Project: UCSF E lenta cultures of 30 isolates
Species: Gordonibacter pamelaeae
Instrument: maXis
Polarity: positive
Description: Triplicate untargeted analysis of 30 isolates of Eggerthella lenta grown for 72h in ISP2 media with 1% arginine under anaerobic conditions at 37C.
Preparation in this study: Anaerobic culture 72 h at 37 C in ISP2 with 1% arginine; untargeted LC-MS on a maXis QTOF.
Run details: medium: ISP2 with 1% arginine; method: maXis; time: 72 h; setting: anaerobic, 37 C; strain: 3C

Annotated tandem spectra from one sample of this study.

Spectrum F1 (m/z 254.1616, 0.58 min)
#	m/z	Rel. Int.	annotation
1	98.0601	6	C5H8NO+
2	125.0707	19	C6H9N2O+
3	167.1177	24	C9H15N2O+
4	194.1292	5	C10H16N3O+
5	195.1132	93	C10H15N2O2+
6	196.1160	10
7	254.1615	100	C11H20N5O2+ (precursor)
-> Composition C11H20N5O2+; not identified further. Class: Carboxylic acids and derivatives. Confidence 1.00.

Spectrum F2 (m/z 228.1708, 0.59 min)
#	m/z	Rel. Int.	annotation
1	84.0803	43	C5H10N+
2	85.0396	8	C3H5N2O+
3	86.0963	34	C5H12N+
4	93.0686	9
5	99.0915	14	C5H11N2+
6	110.0739	7
7	112.0794	13
8	114.1033	11	C5H12N3+
9	120.0803	7	C8H10N+
10	121.0645	6	C8H9O+
11	123.0921	5	C7H11N2+
12	127.0863	14	C6H11N2O+
13	129.1021	21	C6H13N2O+
14	130.0906	6
15	135.0801	5	C9H11O+
16	136.9923	5
17	138.1264	8
18	141.1023	9	C7H13N2O+
19	147.1131	8	C6H15N2O2+
20	151.0910	5
21	156.0812	6
22	166.0872	6
23	169.1020	7
24	172.1022	7
25	181.0957	7
26	183.1149	7
27	183.1503	20	C10H19N2O+
28	184.1525	5
29	185.1643	4	C10H21N2O+
30	193.1296	4
31	201.0055	8
32	210.1272	6
33	211.1454	75	C11H19N2O2+
34	212.1500	6
35	219.0157	7
36	228.1709	100	C11H22N3O2+ (precursor)
-> C11H22N3O2+; most likely C11H21N3O2 as [M+H]+. No structure assigned. Confidence 0.74.
Candidates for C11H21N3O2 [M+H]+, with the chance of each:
  CC(C)CC1NC(=O)C(CCCN)NC1=O (in silico) (6%)
  3-(4-aminobutyl)-6-propan-2-ylpiperazine-2,5-dione, CC(C)C1NC(=O)C(CCCCN)NC1=O (in silico) (4%)
  other (90%)

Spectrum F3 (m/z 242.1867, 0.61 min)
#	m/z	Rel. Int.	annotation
1	84.0433	5
2	84.0809	31	C5H10N+
3	84.9597	4
4	85.0391	7	C3H5N2O+
5	85.0643	8	C5H9O+
6	86.0969	41	C5H12N+
7	91.0545	6	C7H7+
8	100.1129	6	C6H14N+
9	102.0529	4
10	110.0713	25	C5H8N3+
11	111.0939	6
12	112.0781	14
13	113.1076	6	C6H13N2+
14	116.0689	10
15	120.0793	8
16	127.0497	24	C5H7N2O2+
17	129.1020	32	C6H13N2O+
18	136.0757	4
19	141.1016	30	C7H13N2O+
20	146.0639	4
21	152.1441	26	C10H18N+
22	156.1130	5	C7H14N3O+
23	165.1125	5
24	170.1060	6
25	171.1051	4
26	175.1174	12
27	185.1143	4
28	196.1054	5
29	197.1667	14
30	210.0872	9
31	214.1181	4
32	217.1279	4
33	225.1605	69	C12H21N2O2+
34	226.1633	16
35	236.1419	4
36	242.1871	100	C12H24N3O2+ (precursor)
-> Best ion formula, uncertain: C12H24N3O2+. Confidence 0.88.
Candidates, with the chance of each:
  H-Lys-Leu-OH, CC(C)CC(NC(=O)C(N)CCCCN)C(=O)O as [M+H-H2O]+ (28%)
  3-(4-aminobutyl)-6-(2-methylpropyl)piperazine-2,5-dione, CC(C)CC1NC(=O)C(CCCCN)NC1=O as [M+H]+ (6%)
  other (66%)

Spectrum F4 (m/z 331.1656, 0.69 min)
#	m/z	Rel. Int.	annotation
1	84.0807	4	C5H10N+
2	103.0553	5	C8H7+
3	120.0809	100	C8H10N+
4	121.0850	8
5	149.0625	4
6	166.0869	72	C9H12NO2+
7	167.0906	10
-> Composition C18H23N2O4+; not identified further. Class: Carboxylic acids and derivatives. Confidence 1.00.

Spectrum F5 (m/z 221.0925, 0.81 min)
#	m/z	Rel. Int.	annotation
1	84.0804	56	C5H10N+
2	86.0964	56
3	105.0696	10	C8H9+
4	107.0488	64	C7H7O+
5	110.0709	29
6	112.0870	14
7	113.0906	11
8	114.1010	14
9	115.0531	14
10	115.0854	19
11	120.0804	88	C8H10N+
12	129.1015	44
13	130.0652	84	C9H8N+
14	131.0664	11
15	132.0439	55	C8H6NO+
16	133.0468	24
17	133.0755	10	C8H9N2+
18	136.0747	10
19	138.0563	16
20	147.1134	22
21	148.0751	15	C9H10NO+
22	157.0755	32	C10H9N2+
23	158.0600	62	C10H8NO+
24	158.0896	11
25	165.1042	11
26	173.1253	10
27	175.0862	87	C10H11N2O+
28	176.0866	13
29	178.0989	45
30	195.1131	10
31	197.1023	13
32	200.1457	11
33	204.0699	18
34	207.0366	13
35	214.1308	24
36	221.0917	100	C11H13N2O3+ (precursor)
-> C11H13N2O3+; most likely C11H12N2O3 as [M+H]+. No structure assigned. Confidence 0.84.

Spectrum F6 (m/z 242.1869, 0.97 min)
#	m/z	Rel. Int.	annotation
1	84.0813	9	C5H10N+
2	85.0402	3	C3H5N2O+
3	86.0964	10	C5H12N+
4	112.0767	5	C6H10NO+
5	113.0330	2
6	113.1069	6	C6H13N2+
7	129.1029	4	C6H13N2O+
8	141.1028	12	C7H13N2O+
9	152.1431	4	C10H18N+
10	197.1655	8	C11H21N2O+
11	225.1608	54	C12H21N2O2+
12	226.1633	9
13	242.1870	100	C12H24N3O2+ (precursor)
-> C12H24N3O2+; most likely C12H23N3O2 as [M+H]+. No structure assigned. Confidence 0.74.
Candidates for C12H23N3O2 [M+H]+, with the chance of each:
  3-(4-aminobutyl)-6-(2-methylpropyl)piperazine-2,5-dione, CC(C)CC1NC(=O)C(CCCCN)NC1=O (40%)
  3-(4-aminobutyl)-6-[(2S)-butan-2-yl]piperazine-2,5-dione, CCC(C)C1NC(=O)C(CCCCN)NC1=O (in silico) (10%)
  other (50%)

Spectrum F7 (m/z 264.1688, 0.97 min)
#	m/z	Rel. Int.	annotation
1	80.0491	7	C5H6N+
2	84.0440	33	C4H6NO+
3	84.0811	100	C5H10N+
4	86.0964	42	C5H12N+
5	96.0466	8
6	102.0554	8	C4H8NO2+
7	105.0697	12	C8H9+
8	110.0706	37
9	114.1052	11
10	115.0857	9
11	116.0722	13
12	120.0805	13	C8H10N+
13	127.0395	7
14	129.1030	55	C6H13N2O+
15	130.0998	8
16	135.0600	8
17	136.0799	25
18	141.0618	8
19	144.0815	12	C10H10N+
20	156.0816	12
21	157.0999	7
22	158.0912	12	C4H13N3NaO2+
23	171.1517	8
24	175.1209	40	C9H16N2Na+
25	176.0821	12
26	177.0915	32
27	187.1112	11
28	192.1147	8
29	197.1415	7
30	200.1398	7	C9H18N3O2+
31	202.0971	49
32	203.1023	14
33	220.1050	20	C9H15N3NaO2+
34	248.1048	59
35	256.1558	13
36	264.1683	59	C12H23N3NaO2+ (precursor)
-> Composition C12H23N3NaO2+; not identified further. Another ion of the same compound would help confirm this. Confidence 0.93.

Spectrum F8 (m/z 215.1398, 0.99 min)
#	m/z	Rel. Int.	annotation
1	79.0513	11
2	83.0615	21	C4H7N2+
3	84.0809	100	C5H10N+
4	84.9577	23
5	85.0402	11	C3H5N2O+
6	86.0963	58	C5H12N+
7	90.0548	11	C3H8NO2+
8	111.0537	11
9	112.0889	33
10	112.9908	10
11	115.0793	10
12	117.0699	19	C9H9+
13	120.0801	15	C8H10N+
14	122.0861	10
15	125.9872	15
16	126.0392	10
17	129.0738	20
18	129.1029	54	C6H13N2O+
19	130.1028	11
20	140.1093	11
21	141.0994	12
22	146.0343	10
23	147.1144	29
24	151.1567	10
25	153.0908	11	C9H13O2+
26	159.0922	22
27	162.1067	13
28	169.1349	61	C9H17N2O+
29	175.0962	11
30	178.1066	10
31	186.1266	11
32	196.1145	14
33	197.1296	36	C10H17N2O2+
34	197.1634	17
35	198.0701	16
36	215.1383	54	C10H19N2O3+ (precursor)
-> C10H19N2O3+; most likely C10H18N2O3 as [M+H]+. No structure assigned. Confidence 0.80.

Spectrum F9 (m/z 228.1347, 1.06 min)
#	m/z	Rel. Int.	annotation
1	84.0803	15	C5H10N+
2	86.0968	32	C5H12N+
3	110.0706	7	C5H8N3+
4	113.1092	6
5	116.0705	18	C5H10NO2+
6	129.1015	17	C6H13N2O+
7	141.1024	21	C7H13N2O+
8	147.1125	4	C6H15N2O2+
9	156.0794	5
10	169.0965	16	C8H13N2O2+
11	185.1666	7
12	211.1093	100	C10H15N2O3+
13	212.1139	13
14	228.1354	8	C10H18N3O3+ (precursor)
-> C10H18N3O3+; most likely C10H17N3O3 as [M+H]+. No structure assigned. Class: Carboxylic acids and derivatives. Confidence 0.92.
Candidates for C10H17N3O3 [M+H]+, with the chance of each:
  CC(C)CC1NC(=O)C(CC(N)=O)NC1=O (30%)
  Cordycedipeptide A, CCC(C)C1NC(=O)C(CC(N)=O)NC1=O (12%)
  other (58%)

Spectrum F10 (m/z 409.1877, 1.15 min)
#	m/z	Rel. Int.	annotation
1	118.0650	14	C8H8N+
2	132.0804	7	C9H10N+
3	142.0646	4	C10H8N+
4	143.0740	6
5	144.0809	12	C10H10N+
6	146.0600	36	C9H8NO+
7	147.0636	4
8	159.0921	4	C10H11N2+
9	170.0605	5	C11H8NO+
10	188.0708	100	C11H10NO2+
11	189.0741	12
12	205.0975	61	C11H13N2O2+
13	206.1009	6
-> Composition C22H25N4O4+; not identified further. Class: Indoles and derivatives. Confidence 0.99.

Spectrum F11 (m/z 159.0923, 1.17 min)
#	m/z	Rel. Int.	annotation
1	81.0480	2
2	86.0599	2
3	115.0547	7	C9H7+
4	117.0574	7	C8H7N+•
5	130.0657	11	C9H8N+
6	131.0698	4
7	132.0816	41	C9H10N+
8	142.0655	13	C10H8N+
9	143.0719	3
10	159.0919	100	C10H11N2+ (precursor)
-> C10H11N2+; most likely C10H10N2 as [M+H]+. No structure assigned. Confidence 0.95.
Candidates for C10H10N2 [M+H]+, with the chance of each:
  1,2,3,4-tetrahydropyrrolo[2,3-b]indole, c1ccc2c3c([nH]c2c1)NCC3 (29%)
  4-(1H-pyridin-4-ylidene)-1H-pyridine, C1=CC(=C2C=CNC=C2)C=CN1 (7%)
  3-(aziridin-2-yl)-1H-indole, c1ccc2c(C3CN3)c[nH]c2c1 (5%)
  1,2,3,4-tetrahydropyrrolo[3,4-b]indole, c1ccc2c3c([nH]c2c1)CNC3 (5%)
  2-(1H-indol-3-yl)ethanimine, N=CCc1c[nH]c2ccccc12 (4%)
  other (50%)

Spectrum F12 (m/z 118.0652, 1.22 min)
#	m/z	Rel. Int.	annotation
1	89.0334	1
2	91.0538	12	C7H7+
3	92.0590	1
4	99.0428	1
5	116.0594	1
6	118.0653	100
-> Composition C8H8N+; not identified further. Confidence 1.00.

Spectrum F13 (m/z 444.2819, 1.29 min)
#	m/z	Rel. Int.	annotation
1	84.0812	26	C5H10N+
2	85.0844	5
3	86.0964	9	C5H12N+
4	110.0711	7	C5H8N3+
5	118.0681	4
6	127.0873	3	C6H11N2O+
7	129.1019	25	C6H13N2O+
8	130.0479	3
9	144.0796	3
10	146.0608	12	C9H8NO+
11	147.0753	3
12	157.1045	5
13	159.0886	4	C5H11N4O2+
14	185.0969	4	C13H13O+
15	188.0700	19
16	189.0758	6
17	198.1236	4	C9H16N3O2+
18	199.1792	5
19	200.1810	3
20	205.0992	16
21	216.1341	7	C9H18N3O3+
22	217.1131	6
23	220.0942	7	C7H14N3O5+
24	229.1569	59	C14H19N3+•
25	230.1193	3	C14H16NO2+
26	230.1563	8
27	242.1898	4	C17H24N+
28	244.1337	17	C15H18NO2+
29	298.1846	3
30	316.1890	15
31	317.2015	3
32	343.1996	3
33	426.2750	5
34	442.2430	13
35	442.2704	19
36	444.2817	100	C20H38N5O6+ (precursor)
-> C20H38N5O6+; most likely C20H37N5O6 as [M+H]+. No structure assigned. Confidence 0.96.

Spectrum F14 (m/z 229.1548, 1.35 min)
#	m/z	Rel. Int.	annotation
1	84.0816	18	C5H10N+
2	86.0967	81	C5H12N+
3	87.0994	5
4	115.0840	4
5	116.0708	100	C5H10NO2+
6	129.1015	9	C6H13N2O+
7	147.1195	5
8	150.1068	5
9	157.1085	5
10	169.1024	5
11	211.1072	15
12	229.1558	43	C11H21N2O3+ (precursor)
-> C11H21N2O3+; most likely C11H20N2O3 as [M+H]+. No structure assigned. Class: Carboxylic acids and derivatives. Confidence 0.94.
Candidates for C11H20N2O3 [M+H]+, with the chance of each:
  H-Ile-Pro-OH, CCC(C)C(N)C(=O)N1CCCC1C(=O)O (17%)
  Leucylproline, CC(C)CC(N)C(=O)N1CCCC1C(=O)O (14%)
  other (69%)

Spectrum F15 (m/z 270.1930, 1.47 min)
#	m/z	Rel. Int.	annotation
1	84.0808	3	C5H10N+
2	86.0966	6	C5H12N+
3	98.0599	6	C5H8NO+
4	138.1277	4	C9H16N+
5	141.1020	2	C7H13N2O+
6	166.1235	4	C10H16NO+
7	183.1499	16	C10H19N2O+
8	184.1502	2
9	211.1452	35	C11H19N2O2+
10	212.1471	2
11	253.1640	6
12	254.1648	2
13	270.1930	100	C12H24N5O2+ (precursor)
-> C12H24N5O2+; most likely C12H23N5O2 as [M+H]+. No structure assigned. Class: Carboxylic acids and derivatives. Confidence 0.96.
Candidates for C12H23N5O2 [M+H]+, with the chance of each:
  cyclo(L-Leu-Arg), CC(C)CC1NC(=O)C(CCCNC(=N)N)NC1=O (44%)
  CCC(C)C1NC(=O)C(CCCNC(=N)N)NC1=O (in silico) (7%)
  other (49%)

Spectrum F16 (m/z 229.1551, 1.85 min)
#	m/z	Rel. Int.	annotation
1	84.0449	5	C4H6NO+
2	84.0807	9	C5H10N+
3	86.0965	95	C5H12N+
4	87.1014	5
5	116.0718	100	C5H10NO2+
6	117.0738	12
7	129.1016	12	C6H13N2O+
8	130.0859	6	C6H12NO2+
9	132.0809	5	C9H10N+
10	144.0802	5	C10H10N+
11	173.1287	6	C8H17N2O2+
12	229.1549	49	C11H21N2O3+ (precursor)
-> C11H21N2O3+; most likely C11H20N2O3 as [M+H]+. No structure assigned. Class: Carboxylic acids and derivatives. Confidence 0.95.
Candidates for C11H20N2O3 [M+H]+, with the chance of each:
  H-Ile-Pro-OH, CCC(C)C(N)C(=O)N1CCCC1C(=O)O (18%)
  Leucylproline, CC(C)CC(N)C(=O)N1CCCC1C(=O)O (14%)
  other (68%)

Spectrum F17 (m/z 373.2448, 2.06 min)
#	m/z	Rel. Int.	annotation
1	84.0446	15	C4H6NO+
2	84.0804	18	C5H10N+
3	85.0279	18	C4H5O2+
4	86.0966	100	C5H12N+
5	87.0997	9
6	101.0719	8	C4H9N2O+
7	110.0707	17	C5H8N3+
8	115.0861	7	C5H11N2O+
9	119.0481	10	C6H5N3+•
10	129.1020	8	C6H13N2O+
11	130.0508	24	C5H8NO3+
12	140.0678	20
13	147.0772	81	C5H11N2O3+
14	148.0816	8
15	155.0766	8
16	158.9961	12
17	170.0370	10
18	170.9953	7
19	179.0813	8	C9H11N2O2+
20	183.1511	7
21	191.0387	9
22	197.1264	8
23	198.0668	35	C11H8N3O+
24	199.1823	49
25	203.1022	7	C8H15N2O4+
26	213.1209	7	C5H17N4O5+
27	219.0704	52
28	227.1051	10
29	227.1747	15	C12H23N2O2+
30	228.0772	8
31	256.1080	67
32	260.1598	22	C11H22N3O4+
33	272.1622	8
34	280.8443	7
35	368.1919	12
36	371.2223	12
-> C17H33N4O5+; most likely C17H32N4O5 as [M+H]+. No structure assigned. Confidence 0.95.

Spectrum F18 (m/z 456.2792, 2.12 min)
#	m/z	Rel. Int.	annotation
1	84.0443	7	C4H6NO+
2	84.0817	8	C5H10N+
3	86.0963	23	C5H12N+
4	110.0730	9
5	129.1023	6	C6H13N2O+
6	130.0510	6	C5H8NO3+
7	136.0756	5	C8H10NO+
8	144.0814	7	C10H10N+
9	147.0771	15	C5H11N2O3+
10	175.1194	5	C6H15N4O2+
11	185.1671	5
12	213.1599	6	C11H21N2O2+
13	229.1517	9
14	230.1374	5
15	244.1305	100	C10H18N3O4+
16	245.1327	8
17	373.1778	11
18	374.1754	5
19	421.1956	8
20	439.2110	4
21	454.2639	6
-> C21H38N5O6+; most likely C21H37N5O6 as [M+H]+. No structure assigned. Confidence 0.95.
